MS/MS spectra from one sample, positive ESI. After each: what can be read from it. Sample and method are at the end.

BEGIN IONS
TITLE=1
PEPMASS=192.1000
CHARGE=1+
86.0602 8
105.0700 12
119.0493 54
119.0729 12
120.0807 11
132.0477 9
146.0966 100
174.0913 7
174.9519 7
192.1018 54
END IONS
Composition C11H14NO2+; not identified further. tR 2.2 min.
Assigned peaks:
- 86.0602 = C4H8NO+
- 105.0700 = C8H9+ (C3H5NO2 lost)
- 119.0493 = C8H7O+ (C3H7NO lost)
- 119.0729 = C8H9N+•
- 120.0807 = C8H10N+ (C3H4O2 lost)
- 146.0966 = C10H12N+ (CH2O2 lost)
- 174.0913 = C11H12NO+ (H2O lost)
- 192.1018 = precursor

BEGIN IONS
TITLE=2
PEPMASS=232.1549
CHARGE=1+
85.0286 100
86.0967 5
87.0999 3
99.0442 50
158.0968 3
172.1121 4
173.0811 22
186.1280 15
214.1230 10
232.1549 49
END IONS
Lipid: CAR 4:0 (C11H21NO4, [M+H]+). tR 2.2 min.
Assigned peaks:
- 85.0286 = C4H5O2+
- 86.0967 = C5H12N+
- 99.0442 = C5H7O2+
- 173.0811 = C8H13O4+ (C3H9N lost)
- 232.1549 = precursor

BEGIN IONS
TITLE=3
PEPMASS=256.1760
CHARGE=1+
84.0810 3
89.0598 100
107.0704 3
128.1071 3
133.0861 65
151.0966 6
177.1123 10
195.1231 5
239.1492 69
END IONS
C10H22O6, seen as [M+NH4]+; assigned to pentaethylene glycol, OCCOCCOCCOCCOCCO. tR 2.3 min.
Candidates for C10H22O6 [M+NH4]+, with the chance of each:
- pentaethylene glycol, OCCOCCOCCOCCOCCO, p=91%
- other, p=9%
Assigned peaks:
- 89.0598 = C4H9O2+
- 133.0861 = C6H13O3+
- 151.0966 = C6H15O4+
- 177.1123 = C8H17O4+ (C2H9NO2 lost)
- 195.1231 = C8H19O5+ (C2H7NO lost)
- 239.1492 = C10H23O6+ (NH3 lost)

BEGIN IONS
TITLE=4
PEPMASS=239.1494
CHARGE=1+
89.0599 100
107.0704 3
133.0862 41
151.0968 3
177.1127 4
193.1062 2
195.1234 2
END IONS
Composition C10H23O6+; not identified further. May be an in-source fragment. tR 2.4 min.
Assigned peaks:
- 89.0599 = C4H9O2+
- 133.0862 = C6H13O3+
- 177.1127 = C8H17O4+ (C2H6O2 lost)

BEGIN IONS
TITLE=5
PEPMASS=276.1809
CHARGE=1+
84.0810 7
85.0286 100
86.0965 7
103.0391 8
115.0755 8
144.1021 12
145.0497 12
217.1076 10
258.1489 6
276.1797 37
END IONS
Fragments are those of a acylcarnitine. Mass fits CAR 6:0;O, C13H25NO5, as [M+H]+. tR 2.4 min.
Assigned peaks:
- 84.0810 = C5H10N+
- 85.0286 = C4H5O2+
- 86.0965 = C5H12N+
- 103.0391 = C4H7O3+
- 115.0755 = C6H11O2+
- 144.1021 = C7H14NO2+
- 145.0497 = C6H9O4+
- 217.1076 = C10H17O5+ (C3H9N lost)
- 276.1797 = precursor

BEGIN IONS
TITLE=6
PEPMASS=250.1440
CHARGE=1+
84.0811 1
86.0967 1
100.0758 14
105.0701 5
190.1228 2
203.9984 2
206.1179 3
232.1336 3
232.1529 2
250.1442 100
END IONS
Composition C14H20NO3+; not identified further. tR 2.4 min.
Assigned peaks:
- 84.0811 = C5H10N+
- 86.0967 = C5H12N+
- 100.0758 = C5H10NO+
- 105.0701 = C8H9+
- 190.1228 = C12H16NO+ (C2H4O2 lost)
- 206.1179 = C12H16NO2+ (C2H4O lost)
- 232.1336 = C14H18NO2+ (H2O lost)
- 250.1442 = precursor

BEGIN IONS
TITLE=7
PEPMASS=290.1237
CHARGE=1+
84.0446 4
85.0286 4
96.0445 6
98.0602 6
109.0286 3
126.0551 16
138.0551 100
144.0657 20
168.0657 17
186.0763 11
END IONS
Composition C12H20NO7+; not identified further. tR 2.6 min.
Assigned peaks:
- 85.0286 = C4H5O2+
- 96.0445 = C5H6NO+
- 98.0602 = C5H8NO+
- 126.0551 = C6H8NO2+
- 138.0551 = C7H8NO2+
- 144.0657 = C6H10NO3+
- 168.0657 = C8H10NO3+
- 186.0763 = C8H12NO4+

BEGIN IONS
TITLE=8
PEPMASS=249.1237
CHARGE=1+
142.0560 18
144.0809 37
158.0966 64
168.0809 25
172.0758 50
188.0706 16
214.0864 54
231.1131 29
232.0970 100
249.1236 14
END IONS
Likely formula C13H16N2O3 ([M+H]+, ion C13H17N2O3+). tR 2.7 min.
Candidates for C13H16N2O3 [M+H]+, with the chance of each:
- 2-amino-3-[2-(2-hydroxyethyl)-1H-indol-3-yl]propanoic acid, NC(Cc1c(CCO)[nH]c2ccccc12)C(=O)O, p=19%
- NC(CC12OCCC1Nc1ccccc12)C(=O)O, p=3%
- NC(CC12CCOC1Nc1ccccc12)C(=O)O, p=3%
- other, p=75%
Assigned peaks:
- 144.0809 = C10H10N+
- 158.0966 = C11H12N+ (C2H5NO3 lost)
- 168.0809 = C12H10N+ (CH7NO3 lost)
- 172.0758 = C11H10NO+ (C2H7NO2 lost)
- 188.0706 = C11H10NO2+ (C2H7NO lost)
- 214.0864 = C13H12NO2+ (H2O + NH3 lost)
- 231.1131 = C13H15N2O2+ (H2O lost)
- 232.0970 = C13H14NO3+ (NH3 lost)
- 249.1236 = precursor

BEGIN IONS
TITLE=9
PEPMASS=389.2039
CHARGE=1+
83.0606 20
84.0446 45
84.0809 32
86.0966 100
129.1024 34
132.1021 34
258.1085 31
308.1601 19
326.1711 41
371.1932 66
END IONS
Likely formula C16H28N4O7 ([M+H]+, ion C16H29N4O7+). tR 2.7 min.
Assigned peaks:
- 83.0606 = C4H7N2+
- 84.0446 = C4H6NO+
- 84.0809 = C5H10N+
- 86.0966 = C5H12N+
- 129.1024 = C6H13N2O+
- 132.1021 = C6H14NO2+
- 258.1085 = C10H16N3O5+
- 308.1601 = C15H22N3O4+ (CH7NO3 lost)
- 326.1711 = C15H24N3O5+ (CH5NO2 lost)
- 371.1932 = C16H27N4O6+ (H2O lost)

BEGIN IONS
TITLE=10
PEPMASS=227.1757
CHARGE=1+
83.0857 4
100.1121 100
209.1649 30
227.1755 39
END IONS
Composition C12H23N2O2+; not identified further. tR 2.8 min.
Assigned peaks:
- 83.0857 = C6H11+
- 100.1121 = C6H14N+
- 209.1649 = C12H21N2O+ (H2O lost)
- 227.1755 = precursor

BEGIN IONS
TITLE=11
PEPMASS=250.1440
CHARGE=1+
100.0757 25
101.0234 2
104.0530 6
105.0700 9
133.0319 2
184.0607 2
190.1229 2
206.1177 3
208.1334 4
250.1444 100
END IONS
Composition C14H20NO3+; not identified further. tR 2.8 min.
Assigned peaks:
- 100.0757 = C5H10NO+
- 101.0234 = C4H5O3+
- 105.0700 = C8H9+
- 190.1229 = C12H16NO+ (C2H4O2 lost)
- 206.1177 = C12H16NO2+ (C2H4O lost)
- 208.1334 = C12H18NO2+ (C2H2O lost)
- 250.1444 = precursor

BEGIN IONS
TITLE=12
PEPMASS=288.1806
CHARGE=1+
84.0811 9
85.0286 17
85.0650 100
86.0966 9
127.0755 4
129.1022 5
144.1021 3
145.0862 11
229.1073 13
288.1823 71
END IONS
Composition C14H26NO5+; not identified further. tR 2.9 min.
Assigned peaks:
- 84.0811 = C5H10N+
- 85.0286 = C4H5O2+
- 85.0650 = C5H9O+
- 86.0966 = C5H12N+
- 145.0862 = C7H13O3+
- 229.1073 = C11H17O5+ (C3H9N lost)
- 288.1823 = precursor

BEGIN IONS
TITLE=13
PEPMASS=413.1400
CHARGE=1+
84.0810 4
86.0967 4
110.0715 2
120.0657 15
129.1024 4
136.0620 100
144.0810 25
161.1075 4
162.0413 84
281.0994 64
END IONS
[M+H]+ of C15H20N6O8. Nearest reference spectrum N6-Threonylcarbamoyladenosine, CC(O)C(NC(=O)Nc1ncnc2c1ncn2C1OC(CO)C(O)C1O)C(=O)O; the fit is partial, so an isomer is as likely. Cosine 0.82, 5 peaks. tR 2.9 min.
Assigned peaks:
- 120.0657 = C4H10NO3+
- 136.0620 = C5H6N5+
- 162.0413 = C6H4N5O+
- 281.0994 = C10H13N6O4+

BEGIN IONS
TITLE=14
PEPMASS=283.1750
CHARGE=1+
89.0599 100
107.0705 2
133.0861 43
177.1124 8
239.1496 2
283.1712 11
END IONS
Level 2: Hexaethylene glycol | C12H26O7 | [M+H]+ | C(CO)OCCOCCOCCOCCOCCO A positional isomer or stereoisomer could give the same spectrum. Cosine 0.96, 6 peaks. tR 2.9 min.
Assigned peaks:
- 89.0599 = C4H9O2+
- 133.0861 = C6H13O3+
- 177.1124 = C8H17O4+
- 239.1496 = C10H23O6+ (C2H4O lost)

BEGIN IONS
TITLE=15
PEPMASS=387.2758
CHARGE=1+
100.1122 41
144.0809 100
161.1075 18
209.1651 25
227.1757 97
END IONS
Likely formula C22H34N4O2 ([M+H]+, ion C22H35N4O2+). Likely class: Indoles and derivatives. tR 2.9 min.
Assigned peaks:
- 100.1122 = C6H14N+
- 144.0809 = C10H10N+
- 161.1075 = C10H13N2+
- 209.1651 = C12H21N2O+
- 227.1757 = C12H23N2O2+

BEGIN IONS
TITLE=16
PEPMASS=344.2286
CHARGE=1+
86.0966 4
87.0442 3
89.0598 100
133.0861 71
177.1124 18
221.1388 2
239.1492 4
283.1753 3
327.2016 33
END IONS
C14H30O8, seen as [M+NH4]+; assigned to heptaethylene glycol, OCCOCCOCCOCCOCCOCCOCCO. Likely class: Organooxygen compounds. tR 3.2 min.
Candidates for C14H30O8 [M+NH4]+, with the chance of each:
- heptaethylene glycol, OCCOCCOCCOCCOCCOCCOCCO, p=96%
- other, p=4%
Assigned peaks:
- 89.0598 = C4H9O2+
- 133.0861 = C6H13O3+
- 177.1124 = C8H17O4+
- 327.2016 = C14H31O8+ (NH3 lost)

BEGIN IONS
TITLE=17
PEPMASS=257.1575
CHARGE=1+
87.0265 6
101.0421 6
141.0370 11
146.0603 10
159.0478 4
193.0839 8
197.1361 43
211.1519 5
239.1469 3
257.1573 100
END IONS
Composition C14H25O2S+; not identified further. tR 3.4 min.
Assigned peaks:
- 87.0265 = C4H7S+
- 101.0421 = C5H9S+
- 141.0370 = C7H9OS+
- 159.0478 = C7H11O2S+ (C7H14 lost)
- 197.1361 = C12H21S+ (C2H4O2 lost)
- 211.1519 = C13H23S+ (CH2O2 lost)
- 239.1469 = C14H23OS+ (H2O lost)
- 257.1573 = precursor

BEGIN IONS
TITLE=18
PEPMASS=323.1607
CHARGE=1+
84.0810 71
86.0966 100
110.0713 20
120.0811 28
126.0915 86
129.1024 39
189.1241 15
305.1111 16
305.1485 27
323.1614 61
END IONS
Likely formula C16H22N2O5 ([M+H]+, ion C16H23N2O5+). Likely class: Carboxylic acids and derivatives. tR 3.4 min.
Assigned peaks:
- 84.0810 = C5H10N+
- 86.0966 = C5H12N+
- 120.0811 = C8H10N+
- 126.0915 = C7H12NO+
- 129.1024 = C6H13N2O+
- 189.1241 = C8H17N2O3+
- 305.1485 = C16H21N2O4+ (H2O lost)
- 323.1614 = precursor

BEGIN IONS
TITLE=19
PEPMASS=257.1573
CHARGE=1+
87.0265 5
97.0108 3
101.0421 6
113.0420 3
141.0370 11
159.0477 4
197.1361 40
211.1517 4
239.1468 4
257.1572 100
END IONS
Composition C14H25O2S+; not identified further. tR 3.5 min.
Assigned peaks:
- 87.0265 = C4H7S+
- 97.0108 = C5H5S+
- 101.0421 = C5H9S+
- 113.0420 = C6H9S+
- 141.0370 = C7H9OS+
- 159.0477 = C7H11O2S+ (C7H14 lost)
- 197.1361 = C12H21S+ (C2H4O2 lost)
- 211.1517 = C13H23S+ (CH2O2 lost)
- 239.1468 = C14H23OS+ (H2O lost)
- 257.1572 = precursor

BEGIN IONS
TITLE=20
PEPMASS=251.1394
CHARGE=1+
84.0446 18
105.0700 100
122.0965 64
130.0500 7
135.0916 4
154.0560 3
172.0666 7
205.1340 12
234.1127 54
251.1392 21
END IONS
Composition C13H19N2O3+; not identified further. tR 3.5 min.
Assigned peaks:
- 84.0446 = C4H6NO+
- 105.0700 = C8H9+
- 122.0965 = C8H12N+
- 130.0500 = C5H8NO3+
- 135.0916 = C8H11N2+
- 205.1340 = C12H17N2O+ (CH2O2 lost)
- 234.1127 = C13H16NO3+ (NH3 lost)
- 251.1392 = precursor

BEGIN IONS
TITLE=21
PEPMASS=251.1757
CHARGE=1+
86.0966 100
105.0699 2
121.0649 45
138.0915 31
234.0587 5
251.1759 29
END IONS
Likely formula C14H22N2O2 ([M+H]+, ion C14H23N2O2+). tR 3.6 min.
Assigned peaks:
- 86.0966 = C5H12N+
- 121.0649 = C8H9O+
- 138.0915 = C8H12NO+
- 251.1759 = precursor

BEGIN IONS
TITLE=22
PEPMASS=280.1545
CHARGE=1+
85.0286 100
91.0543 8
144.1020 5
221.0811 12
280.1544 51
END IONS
Composition C15H22NO4+; not identified further. tR 3.7 min.
Assigned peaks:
- 85.0286 = C4H5O2+
- 91.0543 = C7H7+
- 144.1020 = C7H14NO2+
- 221.0811 = C12H13O4+ (C3H9N lost)
- 280.1544 = precursor

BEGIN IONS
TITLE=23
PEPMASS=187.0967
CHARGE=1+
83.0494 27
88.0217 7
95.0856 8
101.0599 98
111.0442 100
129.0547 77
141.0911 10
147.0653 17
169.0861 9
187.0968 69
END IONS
Likely formula C9H14O4 ([M+H]+, ion C9H15O4+). tR 3.7 min.
Candidates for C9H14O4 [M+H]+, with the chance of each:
- 2-methyl-1,4-dioxecane-5,10-dione, CC1COC(=O)CCCCC(=O)O1, p=17%
- 6-oxo-6-prop-2-enoxyhexanoic acid, C=CCOC(=O)CCCCC(=O)O, p=6%
- 2-ethyl-1,3-dioxonane-4,9-dione, CCC1OC(=O)CCCCC(=O)O1, p=4%
- 1,5-dioxacycloundecane-6,11-dione, O=C1CCCCC(=O)OCCCO1, p=3%
- other, p=70%
Assigned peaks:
- 83.0494 = C5H7O+
- 95.0856 = C7H11+ (C2H4O4 lost)
- 101.0599 = C5H9O2+ (C4H6O2 lost)
- 111.0442 = C6H7O2+ (C3H8O2 lost)
- 129.0547 = C6H9O3+ (C3H6O lost)
- 141.0911 = C8H13O2+ (CH2O2 lost)
- 147.0653 = C6H11O4+ (C3H4 lost)
- 169.0861 = C9H13O3+ (H2O lost)
- 187.0968 = precursor

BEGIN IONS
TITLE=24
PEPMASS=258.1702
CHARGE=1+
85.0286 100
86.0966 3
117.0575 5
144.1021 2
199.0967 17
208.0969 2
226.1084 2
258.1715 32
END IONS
Level 3: CAR 6:1 | C13H23NO4 | [M+H]+. tR 3.8 min.
Assigned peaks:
- 85.0286 = C4H5O2+
- 199.0967 = C10H15O4+ (C3H9N lost)
- 258.1715 = precursor

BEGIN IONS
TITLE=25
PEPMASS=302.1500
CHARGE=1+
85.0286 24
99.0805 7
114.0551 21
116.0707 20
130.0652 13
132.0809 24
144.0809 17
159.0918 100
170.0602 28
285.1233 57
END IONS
C16H19N3O3, [M+H]+: trp-pro or an isomer (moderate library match). NC(Cc1c[nH]c2ccccc12)C(=O)N1CCCC1C(=O)O. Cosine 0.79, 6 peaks. tR 4.0 min.
Assigned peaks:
- 132.0809 = C9H10N+
- 144.0809 = C10H10N+
- 159.0918 = C10H11N2+
- 170.0602 = C11H8NO+
- 285.1233 = C16H17N2O3+ (NH3 lost)

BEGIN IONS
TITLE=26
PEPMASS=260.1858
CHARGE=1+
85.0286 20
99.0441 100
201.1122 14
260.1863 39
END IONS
Composition C13H26NO4+; not identified further. tR 4.3 min.
Candidates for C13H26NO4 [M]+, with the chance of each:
- [4-carboxy-3-(3-methylbutanoyloxy)butyl]-trimethylazanium, CC(C)CC(=O)OC(CC[N+](C)(C)C)CC(=O)O, p=8%
- (4-carboxy-3-pentanoyloxybutyl)-trimethylazanium, CCCCC(=O)OC(CC[N+](C)(C)C)CC(=O)O, p=5%
- other, p=87%
Assigned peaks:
- 85.0286 = C4H5O2+
- 99.0441 = C5H7O2+
- 201.1122 = C10H17O4+ (C3H9N lost)
- 260.1863 = precursor

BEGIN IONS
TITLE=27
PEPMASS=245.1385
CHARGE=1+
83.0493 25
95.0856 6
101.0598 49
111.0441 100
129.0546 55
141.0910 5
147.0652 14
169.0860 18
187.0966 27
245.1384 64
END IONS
Composition C12H21O5+; not identified further. tR 4.5 min.
Assigned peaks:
- 83.0493 = C5H7O+
- 95.0856 = C7H11+
- 101.0598 = C5H9O2+
- 111.0441 = C6H7O2+
- 129.0546 = C6H9O3+
- 141.0910 = C8H13O2+
- 147.0652 = C6H11O4+ (C6H10O lost)
- 169.0860 = C9H13O3+ (C3H8O2 lost)
- 187.0966 = C9H15O4+ (C3H6O lost)
- 245.1384 = precursor

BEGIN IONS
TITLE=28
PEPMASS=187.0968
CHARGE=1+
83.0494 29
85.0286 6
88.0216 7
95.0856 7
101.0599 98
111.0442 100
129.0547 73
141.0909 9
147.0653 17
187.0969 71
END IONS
Composition C9H15O4+; not identified further. tR 4.5 min.
Assigned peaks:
- 83.0494 = C5H7O+
- 85.0286 = C4H5O2+
- 95.0856 = C7H11+ (C2H4O4 lost)
- 101.0599 = C5H9O2+ (C4H6O2 lost)
- 111.0442 = C6H7O2+ (C3H8O2 lost)
- 129.0547 = C6H9O3+ (C3H6O lost)
- 141.0909 = C8H13O2+ (CH2O2 lost)
- 147.0653 = C6H11O4+ (C3H4 lost)
- 187.0969 = precursor

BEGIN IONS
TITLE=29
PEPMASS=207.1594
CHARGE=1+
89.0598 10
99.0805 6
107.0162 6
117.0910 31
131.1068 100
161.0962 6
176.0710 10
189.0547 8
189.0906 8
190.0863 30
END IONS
Likely formula C10H22O4 ([M+H]+, ion C10H23O4+). Likely class: Organooxygen compounds. tR 4.5 min.
Assigned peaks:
- 89.0598 = C4H9O2+
- 99.0805 = C6H11O+
- 117.0910 = C6H13O2+ (C4H10O2 lost)
- 131.1068 = C7H15O2+ (C3H8O2 lost)

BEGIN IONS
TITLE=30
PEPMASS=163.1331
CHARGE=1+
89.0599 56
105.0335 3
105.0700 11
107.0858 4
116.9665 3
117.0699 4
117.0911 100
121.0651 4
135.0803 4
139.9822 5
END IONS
Likely formula C8H18O3 ([M+H]+, ion C8H19O3+). tR 4.6 min.
Candidates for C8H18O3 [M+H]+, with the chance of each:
- Diethylene glycol diethyl ether, CCOCCOCCOCC, p=31%
- 2,2-diethoxy-1-methoxypropane, CCOC(C)(COC)OCC, p=12%
- 1,1,2-triethoxyethane, CCOCC(OCC)OCC, p=5%
- 1,1-diethoxy-3-methoxypropane, CCOC(CCOC)OCC, p=3%
- 1,1-diethoxy-2-methoxypropane, CCOC(OCC)C(C)OC, p=3%
- other, p=46%
Assigned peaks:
- 89.0599 = C4H9O2+ (C4H10O lost)
- 117.0911 = C6H13O2+ (C2H6O lost)

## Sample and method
Source given for the study: environmental samples
Acquired on: Q Exactive
Extract: solid-phase extraction (PPL)
Material: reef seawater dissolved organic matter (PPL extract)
Setting: coral reef, Moorea
Title: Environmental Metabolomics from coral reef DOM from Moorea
